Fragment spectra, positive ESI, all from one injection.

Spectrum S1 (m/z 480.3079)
m/z 55.055  3% | 57.034  4% "C3H5O+" | 57.070  5% "C4H9+" | 67.055  5% "C5H7+" | 69.070  11% "C5H9+" | 71.086  2% | 79.054  3% | 81.070  8% "C6H9+" | 83.086  10% "C6H11+" | 93.070  3% | 95.086  10% "C7H11+" | 97.101  6% "C7H13+" | 107.085  4% | 109.101  7% "C8H13+" | 111.117  4% "C8H15+" | 121.101  7% "C9H13+" | 123.116  2% | 135.117  6% "C10H15+" | 149.133  4% "C11H17+" | 265.253  2% | 308.296  2% | 339.289  100% "C21H39O3+ (loss of C2H8NO4P)"
Annotation?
Level 3: LPE 18:1 | C23H46NO7P | [M+H]+. Retention 6.2 min.

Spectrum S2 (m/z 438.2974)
m/z 55.055  2% | 57.070  1% | 58.066  2% | 67.055  1% | 69.070  3% | 70.066  1% | 74.060  1% | 81.070  2% "C6H9+" | 83.086  2% "C6H11+" | 84.081  11% "C5H10N+" | 95.086  3% "C7H11+" | 98.097  1% "C6H12N+" | 142.027  2% "C2H9NO4P+" | 155.010  6% "C3H8O5P+" | 266.284  100% "C18H36N+ (loss of C3H9O6P)" | 284.295  49% "C18H38NO+ (loss of C3H7O5P)" | 364.262  6% | 420.287  20% "C21H43NO5P+ (loss of H2O)" | 438.298  22% "precursor"
Which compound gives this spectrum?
Lipid LPE O-16:1 (C21H44NO6P, [M+H]+), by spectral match. (ether lysophosphatidylethanolamine). Retention 6.4 min.

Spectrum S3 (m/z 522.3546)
m/z 60.081  6% "C3H10N+" | 86.096  18% "C5H12N+" | 104.107  88% "C5H14NO+" | 125.000  7% "C2H6O4P+" | 184.073  100% "C5H15NO4P+" | 339.290  1% | 504.345  4% "C26H51NO6P+ (loss of H2O)" | 522.355  10% "precursor"
Identity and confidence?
LPC 18:1, C26H52NO7P, [M+H]+; lysophosphatidylcholine by its class-specific fragments. Double-bond position and branching are not determined. Retention 6.4 min.

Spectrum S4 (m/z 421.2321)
m/z 141.088  2% "C6H14NaO2+" | 146.982  40% "C2H5NaO4P+" | 203.044  6% "C6H13NaO4P+" | 221.055  11% "C6H15NaO5P+" | 241.178  2% | 287.829  1% | 288.753  1% | 321.143  29% "C12H27NaO6P+ (loss of C6H12O)" | 397.222  1% | 421.232  100% "precursor"
Annotation?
Ion C18H39NaO7P+, likely [M+Na]+ of C18H39O7P; structure open. Likely class: Organic phosphoric acids and derivatives. Retention 6.6 min.
Chance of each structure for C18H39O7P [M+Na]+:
Tri(butoxyethyl)phosphate, CCCCOCCOP(=O)(OCCOCCCC)OCCOCCCC 17%
none of these 83%

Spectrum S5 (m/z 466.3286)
m/z 55.055  3% | 69.070  2% | 83.085  3% | 84.081  11% "C5H10N+" | 95.085  2% | 97.101  2% | 98.096  2% | 98.984  3% | 155.010  4% | 164.016  2% | 183.792  2% | 198.831  2% | 294.315  100% "C20H40N+ (loss of C3H9O6P)" | 312.326  47% "C20H42NO+ (loss of C3H7O5P)" | 363.072  2% | 392.294  6% | 438.014  2% | 448.318  22% "C23H47NO5P+ (loss of H2O)" | 466.331  21% "precursor"
What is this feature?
Ion C23H49NO6P+, likely [M+H]+ of C23H48NO6P; structure open. Likely class: Glycerophospholipids. Retention 7.0 min.

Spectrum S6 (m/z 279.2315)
m/z 67.055  79% "C5H7+" | 69.070  10% "C5H9+" | 79.054  8% "C6H7+" | 81.070  100% "C6H9+ (loss of C12H22O2)" | 83.086  6% "C6H11+ (loss of C12H20O2)" | 93.070  8% "C7H9+ (loss of C11H22O2)" | 95.085  91% "C7H11+ (loss of C11H20O2)" | 97.101  5% "C7H13+ (loss of C11H18O2)" | 107.086  9% "C8H11+ (loss of C10H20O2)" | 109.101  80% "C8H13+ (loss of C10H18O2)" | 119.086  5% "C9H11+ (loss of C9H20O2)" | 121.101  8% "C9H13+ (loss of C9H18O2)" | 123.117  53% "C9H15+ (loss of C9H16O2)" | 131.085  5% "C10H11+ (loss of C8H20O2)" | 135.117  7% "C10H15+ (loss of C8H16O2)" | 137.132  21% "C10H17+ (loss of C8H14O2)" | 149.023  40% | 149.133  5% "C11H17+ (loss of C7H14O2)" | 151.148  6% "C11H19+ (loss of C7H12O2)" | 173.132  6% | 261.221  6% "C18H29O+ (loss of H2O)" | 279.232  55% "precursor"
Which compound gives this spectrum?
Ion formula C18H31O2+; adduct and structure open. Likely class: Fatty Acyls. Retention 7.5 min.

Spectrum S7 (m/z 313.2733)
m/z 55.055  5% "C4H7+" | 57.034  26% "C3H5O+" | 57.070  70% "C4H9+" | 67.054  13% "C5H7+" | 69.070  13% "C5H9+" | 71.086  59% "C5H11+" | 81.070  25% "C6H9+" | 83.085  18% "C6H11+" | 85.101  40% "C6H13+" | 89.060  6% | 95.085  36% "C7H11+" | 97.101  10% "C7H13+" | 103.075  5% "C5H11O2+" | 109.101  15% "C8H13+" | 111.116  4% "C8H15+" | 123.116  8% "C9H15+ (loss of C10H22O3)" | 137.132  3% "C10H17+ (loss of C9H20O3)" | 210.921  4% | 248.901  4% | 257.247  7% "C16H33O2+ (loss of C3H4O)" | 266.911  5% | 313.273  100% "precursor"
Identity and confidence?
Ion formula C19H37O3+; adduct and structure open. Likely class: Glycerolipids. Retention 7.6 min.

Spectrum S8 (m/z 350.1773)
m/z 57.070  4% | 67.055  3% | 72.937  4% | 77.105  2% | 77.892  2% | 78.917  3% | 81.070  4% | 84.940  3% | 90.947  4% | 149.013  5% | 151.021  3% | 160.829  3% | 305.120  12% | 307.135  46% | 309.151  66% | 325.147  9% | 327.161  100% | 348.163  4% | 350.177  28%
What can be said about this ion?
Unassigned. Retention 7.7 min.

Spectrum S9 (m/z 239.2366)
m/z 53.003  1% | 55.055  15% "C4H7+ (loss of C12H24O)" | 57.070  100% "C4H9+ (loss of C12H22O)" | 67.054  35% "C5H7+ (loss of C11H24O)" | 69.070  24% "C5H9+ (loss of C11H22O)" | 71.050  1% | 71.086  77% "C5H11+ (loss of C11H20O)" | 81.070  52% "C6H9+ (loss of C10H22O)" | 83.086  38% "C6H11+ (loss of C10H20O)" | 85.065  4% | 85.101  41% "C6H13+ (loss of C10H18O)" | 95.085  86% "C7H11+ (loss of C9H20O)" | 97.101  19% "C7H13+ (loss of C9H18O)" | 99.080  3% | 109.101  35% "C8H13+ (loss of C8H18O)" | 111.117  2% | 123.117  11% "C9H15+ (loss of C7H16O)" | 137.133  3% | 165.163  1% | 181.085  2% | 197.985  2% | 239.237  3% "precursor"
Which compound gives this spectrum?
Ion formula C16H31O+; adduct and structure open. Likely class: Fatty Acyls. Retention 7.8 min.

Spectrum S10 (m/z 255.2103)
m/z 55.055  6% "C4H7+" | 57.070  6% "C4H9+ (loss of C15H18)" | 69.070  19% "C5H9+ (loss of C14H18)" | 81.070  10% "C6H9+ (loss of C13H18)" | 83.086  5% "C6H11+ (loss of C13H16)" | 93.070  5% "C7H9+ (loss of C12H18)" | 95.085  7% "C7H11+ (loss of C12H16)" | 97.101  5% "C7H13+ (loss of C12H14)" | 107.085  10% "C8H11+ (loss of C11H16)" | 109.101  10% "C8H13+ (loss of C11H14)" | 119.086  6% "C9H11+ (loss of C10H16)" | 121.101  6% "C9H13+ (loss of C10H14)" | 123.041  13% | 133.101  7% "C10H13+ (loss of C9H14)" | 145.101  6% "C11H13+ (loss of C8H14)" | 157.101  19% "C12H13+ (loss of C7H14)" | 171.116  29% "C13H15+ (loss of C6H12)" | 173.132  14% "C13H17+ (loss of C6H10)" | 175.148  15% "C13H19+ (loss of C6H8)" | 185.132  42% "C14H17+ (loss of C5H10)" | 199.147  21% "C15H19+ (loss of C4H8)" | 255.211  100% "precursor"
Best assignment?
Ion formula C19H27+; adduct and structure open. Retention 7.8 min.

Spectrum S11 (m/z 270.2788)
m/z 57.070  25% "C4H9+" | 71.086  30% "C5H11+ (loss of C12H25NO)" | 102.092  1% | 158.154  38% "C9H20NO+ (loss of C8H16)" | 186.222  2% "C12H28N+ (loss of C5H8O)" | 270.279  100% "precursor"
Identity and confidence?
Ion C17H36NO+, likely [M+H]+ of C17H35NO; structure open. Retention 7.9 min.
Chance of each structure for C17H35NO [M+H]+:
N,N-bis(2-ethylhexyl)formamide, CCCCC(CC)CN(C=O)CC(CC)CCCC 28%
N,N-dioctylformamide, CCCCCCCCN(C=O)CCCCCCCC 6%
N-octylnonanamide, CCCCCCCCNC(=O)CCCCCCCC 4%
none of these 62%

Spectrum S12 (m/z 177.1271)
m/z 91.054  4% "C7H7+ (loss of C5H10O)" | 94.900  4% | 105.070  4% "C8H9+ (loss of C4H8O)" | 107.085  2% "C8H11+ (loss of C4H6O)" | 117.069  2% "C9H9+ (loss of C3H8O)" | 119.085  26% "C9H11+ (loss of C3H6O)" | 121.101  3% "C9H13+ (loss of C3H4O)" | 133.101  5% "C10H13+ (loss of C2H4O)" | 135.080  14% "C9H11O+ (loss of C3H6)" | 135.117  2% "C10H15+ (loss of C2H2O)" | 135.926  4% | 137.096  29% "C9H13O+ (loss of C3H4)" | 144.966  2% | 147.092  2% | 149.096  6% "C10H13O+ (loss of C2H4)" | 149.132  12% "C11H17+ (loss of CO)" | 153.937  20% | 153.980  2% | 159.117  3% "C12H15+ (loss of H2O)" | 161.096  12% "C11H13O+ (loss of CH4)" | 171.947  8% | 177.127  100% "precursor"
Best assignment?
Ion formula C12H17O+; adduct and structure open. Retention 7.9 min.

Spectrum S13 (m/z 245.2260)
m/z 57.070  7% "C4H9+ (loss of C14H20)" | 67.054  8% "C5H7+ (loss of C13H22)" | 69.070  6% "C5H9+ (loss of C13H20)" | 81.070  12% "C6H9+ (loss of C12H20)" | 91.054  9% "C7H7+ (loss of C11H22)" | 93.070  12% "C7H9+ (loss of C11H20)" | 95.085  17% "C7H11+ (loss of C11H18)" | 105.070  10% "C8H9+ (loss of C10H20)" | 107.086  11% "C8H11+ (loss of C10H18)" | 109.101  12% "C8H13+ (loss of C10H16)" | 119.085  20% "C9H11+ (loss of C9H18)" | 121.101  19% "C9H13+ (loss of C9H16)" | 123.117  8% "C9H15+ (loss of C9H14)" | 133.101  25% "C10H13+ (loss of C8H16)" | 135.117  10% "C10H15+ (loss of C8H14)" | 147.117  24% "C11H15+ (loss of C7H14)" | 149.132  12% "C11H17+ (loss of C7H12)" | 161.132  22% "C12H17+ (loss of C6H12)" | 163.148  15% "C12H19+ (loss of C6H10)" | 175.148  18% "C13H19+ (loss of C5H10)" | 189.163  11% "C14H21+ (loss of C4H8)" | 245.226  100% "precursor"
What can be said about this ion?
Ion formula C18H29+; adduct and structure open. Retention 7.9 min.

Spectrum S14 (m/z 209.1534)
m/z 67.055  37% "C5H7+ (loss of C8H14O2)" | 79.054  15% "C6H7+ (loss of C7H14O2)" | 81.070  100% "C6H9+ (loss of C7H12O2)" | 83.086  12% "C6H11+ (loss of C7H10O2)" | 91.054  10% "C7H7+ (loss of C6H14O2)" | 93.070  33% "C7H9+ (loss of C6H12O2)" | 95.085  93% "C7H11+ (loss of C6H10O2)" | 97.065  12% "C6H9O+ (loss of C7H12O)" | 107.085  39% "C8H11+ (loss of C5H10O2)" | 109.101  17% "C8H13+ (loss of C5H8O2)" | 117.959  79% | 121.101  17% "C9H13+ (loss of C4H8O2)" | 131.085  25% "C10H11+ (loss of C3H10O2)" | 135.970  50% | 147.117  15% "C11H15+ (loss of C2H6O2)" | 149.132  23% "C11H17+ (loss of C2H4O2)" | 158.986  19% | 163.148  15% "C12H19+ (loss of CH2O2)" | 173.132  42% "C13H17+ (loss of 2 H2O)" | 185.997  12% | 191.143  17% "C13H19O+ (loss of H2O)" | 209.154  63% "precursor"
Best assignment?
Ion formula C13H21O2+; adduct and structure open. Retention 8.2 min.

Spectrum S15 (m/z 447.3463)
m/z 55.055  12% "C4H7+" | 57.070  17% "C4H9+" | 69.070  17% "C5H9+" | 71.086  16% "C5H11+" | 81.070  22% "C6H9+" | 85.101  19% "C6H13+" | 93.070  13% "C7H9+" | 95.086  20% "C7H11+" | 105.070  10% "C8H9+" | 109.101  15% "C8H13+" | 119.086  14% "C9H11+" | 121.101  9% "C9H13+" | 133.101  15% "C10H13+" | 147.117  9% "C11H15+" | 149.023  9% "C8H5O3+" | 161.096  9% "C11H13O+" | 161.133  17% "C12H17+" | 217.158  11% "C15H21O+" | 387.326  12% "C26H43O2+ (loss of C2H4O2)" | 411.326  32% "C28H43O2+ (loss of 2 H2O)" | 429.337  18% "C28H45O3+ (loss of H2O)" | 447.346  100% "precursor"
Identity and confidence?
Ion formula C28H47O4+; adduct and structure open. Retention 8.2 min.

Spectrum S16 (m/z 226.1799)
m/z 67.055  33% "C5H7+ (loss of C8H17NO2)" | 69.070  14% "C5H9+ (loss of C8H15NO2)" | 79.054  19% "C6H7+ (loss of C7H17NO2)" | 81.070  94% "C6H9+ (loss of C7H15NO2)" | 83.086  26% "C6H11+ (loss of C7H13NO2)" | 93.070  39% "C7H9+ (loss of C6H15NO2)" | 95.085  89% "C7H11+ (loss of C6H13NO2)" | 97.065  14% "C6H9O+ (loss of C7H15NO)" | 107.085  62% "C8H11+ (loss of C5H13NO2)" | 109.101  16% "C8H13+ (loss of C5H11NO2)" | 111.080  13% "C7H11O+ (loss of C6H13NO)" | 121.101  27% "C9H13+ (loss of C4H11NO2)" | 131.085  43% "C10H11+ (loss of C3H13NO2)" | 147.117  17% "C11H15+ (loss of C2H9NO2)" | 149.132  21% "C11H17+ (loss of C2H7NO2)" | 163.148  43% "C12H19+ (loss of CH5NO2)" | 173.132  100% "C13H17+ (loss of 2 H2O + NH3)" | 180.174  35% "C12H22N+ (loss of CH2O2)" | 191.143  27% "C13H19O+ (loss of H2O + NH3)" | 208.169  14% "C13H22NO+ (loss of H2O)" | 209.153  30% "C13H21O2+ (loss of NH3)" | 226.180  93% "precursor"
Which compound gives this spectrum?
Ion formula C13H24NO2+; adduct and structure open. Retention 8.2 min.

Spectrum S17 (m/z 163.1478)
m/z 54.938  3% | 67.055  12% "C5H7+ (loss of C7H12)" | 69.070  5% "C5H9+ (loss of C7H10)" | 71.940  22% | 79.054  17% "C6H7+ (loss of C6H12)" | 80.930  4% | 81.070  50% "C6H9+ (loss of C6H10)" | 83.086  9% "C6H11+ (loss of C6H8)" | 89.951  4% | 93.070  35% "C7H9+ (loss of C5H10)" | 95.085  41% "C7H11+ (loss of C5H8)" | 105.033  9% | 107.085  49% "C8H11+ (loss of C4H8)" | 112.967  36% | 121.101  45% "C9H13+ (loss of C3H6)" | 121.957  22% | 130.977  31% | 135.117  14% "C10H15+ (loss of C2H4)" | 139.968  16% | 145.101  5% | 153.993  11% | 163.148  100% "precursor"
What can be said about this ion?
Ion formula C12H19+; adduct and structure open. Retention 8.2 min.

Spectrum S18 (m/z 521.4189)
m/z 55.055  37% "C4H7+" | 57.070  18% "C4H9+" | 67.054  20% "C5H7+" | 69.070  31% "C5H9+" | 71.086  13% "C5H11+" | 81.070  36% "C6H9+" | 83.049  32% "C5H7O+" | 83.086  35% "C6H11+" | 93.070  15% "C7H9+" | 95.085  37% "C7H11+" | 97.101  32% "C7H13+" | 101.060  100% "C5H9O2+" | 109.101  23% "C8H13+" | 111.044  65% "C6H7O2+" | 111.117  17% "C8H15+" | 119.085  16% "C9H11+" | 121.101  22% "C9H13+" | 129.054  72% "C6H9O3+" | 133.101  16% "C10H13+" | 135.117  14% "C10H15+" | 147.065  32% "C6H11O4+" | 521.422  12% "precursor"
Identity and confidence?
Ion C32H57O5+, likely [M+H]+ of C32H56O5; structure open. Retention 8.2 min.

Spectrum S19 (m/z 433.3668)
m/z 55.055  14% "C4H7+" | 57.071  25% "C4H9+" | 67.055  24% "C5H7+" | 69.070  20% "C5H9+" | 71.086  19% "C5H11+" | 81.070  37% "C6H9+" | 83.086  27% "C6H11+" | 93.070  20% "C7H9+" | 95.086  40% "C7H11+" | 97.102  17% "C7H13+" | 105.070  16% "C8H9+" | 107.086  23% "C8H11+" | 109.101  34% "C8H13+" | 119.086  20% "C9H11+" | 121.102  22% "C9H13+" | 133.101  18% "C10H13+" | 135.117  19% "C10H15+" | 145.102  21% "C11H13+" | 147.117  16% "C11H15+" | 159.118  14% "C12H15+" | 415.357  100% "C28H47O2+ (loss of H2O)" | 433.368  67% "precursor"
Which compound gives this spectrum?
Ion formula C28H49O3+; adduct and structure open. Retention 8.3 min.

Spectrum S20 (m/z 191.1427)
m/z 67.055  6% "C5H7+ (loss of C8H12O)" | 67.935  5% | 81.070  13% "C6H9+ (loss of C7H10O)" | 93.070  22% "C7H9+ (loss of C6H10O)" | 95.085  10% "C7H11+ (loss of C6H8O)" | 97.065  6% "C6H9O+ (loss of C7H10)" | 105.070  7% "C8H9+ (loss of C5H10O)" | 105.963  31% | 107.085  26% "C8H11+ (loss of C5H8O)" | 121.101  8% "C9H13+ (loss of C4H6O)" | 131.085  27% "C10H11+ (loss of C3H8O)" | 133.101  5% "C10H13+ (loss of C3H6O)" | 140.951  14% | 144.982  7% | 145.101  7% "C11H13+ (loss of C2H6O)" | 147.117  16% "C11H15+ (loss of C2H4O)" | 149.096  6% "C10H13O+ (loss of C3H6)" | 149.953  6% | 150.026  6% | 163.148  6% "C12H19+ (loss of CO)" | 173.132  80% "C13H17+ (loss of H2O)" | 191.143  100% "precursor"
What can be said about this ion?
Ion formula C13H19O+; adduct and structure open. Retention 8.3 min.

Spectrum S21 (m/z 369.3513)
m/z 69.070  15% "C5H9+" | 81.070  35% "C6H9+" | 83.086  22% "C6H11+" | 93.070  12% "C7H9+" | 95.085  47% "C7H11+" | 97.101  17% "C7H13+" | 105.070  12% "C8H9+" | 107.085  18% "C8H11+" | 109.101  50% "C8H13+" | 119.085  14% "C9H11+" | 121.101  19% "C9H13+" | 123.117  20% "C9H15+" | 133.101  22% "C10H13+" | 135.117  43% "C10H15+" | 147.117  73% "C11H15+" | 149.132  23% "C11H17+" | 161.132  64% "C12H17+" | 175.148  25% "C13H19+ (loss of C14H26)" | 189.163  12% "C14H21+ (loss of C13H24)" | 203.179  12% "C15H23+ (loss of C12H22)" | 215.179  14% "C16H23+ (loss of C11H22)" | 369.351  100% "precursor"
What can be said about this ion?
Ion formula C27H45+; adduct and structure open. Retention 8.4 min.

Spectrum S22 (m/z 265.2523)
m/z 55.055  22% "C4H7+" | 57.070  18% "C4H9+" | 67.054  23% "C5H7+ (loss of C13H26O)" | 69.070  56% "C5H9+ (loss of C13H24O)" | 71.086  12% "C5H11+ (loss of C13H22O)" | 81.070  45% "C6H9+ (loss of C12H24O)" | 83.086  49% "C6H11+ (loss of C12H22O)" | 93.070  16% "C7H9+ (loss of C11H24O)" | 95.085  51% "C7H11+ (loss of C11H22O)" | 97.101  45% "C7H13+ (loss of C11H20O)" | 107.085  17% "C8H11+ (loss of C10H22O)" | 109.101  32% "C8H13+ (loss of C10H20O)" | 111.117  19% "C8H15+ (loss of C10H18O)" | 121.101  34% "C9H13+ (loss of C9H20O)" | 123.117  15% "C9H15+ (loss of C9H18O)" | 135.117  35% "C10H15+ (loss of C8H18O)" | 149.132  24% "C11H17+ (loss of C7H16O)" | 151.148  9% "C11H19+ (loss of C7H14O)" | 163.148  14% "C12H19+ (loss of C6H14O)" | 177.164  9% "C13H21+ (loss of C5H12O)" | 247.242  41% "C18H31+ (loss of H2O)" | 265.252  100% "precursor"
Which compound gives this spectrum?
FA 18:1, C18H34O2, [M+H-H2O]+ (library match). Belongs to fatty acid. Retention 8.4 min.

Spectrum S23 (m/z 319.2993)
m/z 55.055  4% "C4H7+" | 57.070  5% "C4H9+" | 67.055  40% "C5H7+" | 69.070  13% "C5H9+" | 79.054  6% "C6H7+" | 81.070  69% "C6H9+" | 83.086  14% "C6H11+" | 93.070  8% "C7H9+" | 95.085  83% "C7H11+" | 97.101  10% "C7H13+" | 107.085  10% "C8H11+" | 109.101  52% "C8H13+" | 111.117  5% "C8H15+" | 119.085  4% "C9H11+" | 121.101  18% "C9H13+ (loss of C13H26O)" | 123.117  33% "C9H15+ (loss of C13H24O)" | 135.117  16% "C10H15+ (loss of C12H24O)" | 137.132  16% "C10H17+ (loss of C12H22O)" | 149.132  6% "C11H17+ (loss of C11H22O)" | 151.148  9% "C11H19+ (loss of C11H20O)" | 301.289  13% "C22H37+ (loss of H2O)" | 319.299  100% "precursor"
What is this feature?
Ion formula C22H39O+; adduct and structure open. Likely class: Fatty Acyls. Retention 8.6 min.

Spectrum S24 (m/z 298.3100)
m/z 57.070  2% "C4H9+" | 71.086  2% "C5H11+" | 74.060  13% "C3H8NO+" | 233.900  1% | 240.749  1% | 256.299  3% "C17H38N+ (loss of C2H2O)" | 298.311  100% "precursor"
What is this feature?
Ion C19H40NO+, likely [M+H]+ of C19H39NO; structure open. Retention 8.8 min.
Chance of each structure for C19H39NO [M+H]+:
N-hexadecyl-N-methylacetamide, CCCCCCCCCCCCCCCCN(C)C(C)=O 18%
none of these 82%

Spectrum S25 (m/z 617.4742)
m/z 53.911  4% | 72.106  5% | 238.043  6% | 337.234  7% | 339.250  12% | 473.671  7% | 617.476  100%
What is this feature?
No confident match or formula. Retention 8.8 min.

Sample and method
Sample origin: Homo sapiens
Mass spectrometer: Q Exactive
Preparation in this study: Positive mode LC-MS/MS on Q Exactive with C8, C18 or polar C18 columns.
Method: positive mode, C18 column, Q Exactive
Dataset: HIV-Associated Neurocognitive Disorder Column Test
Tags: HIV, plasma, CSF, C18, C18 polar
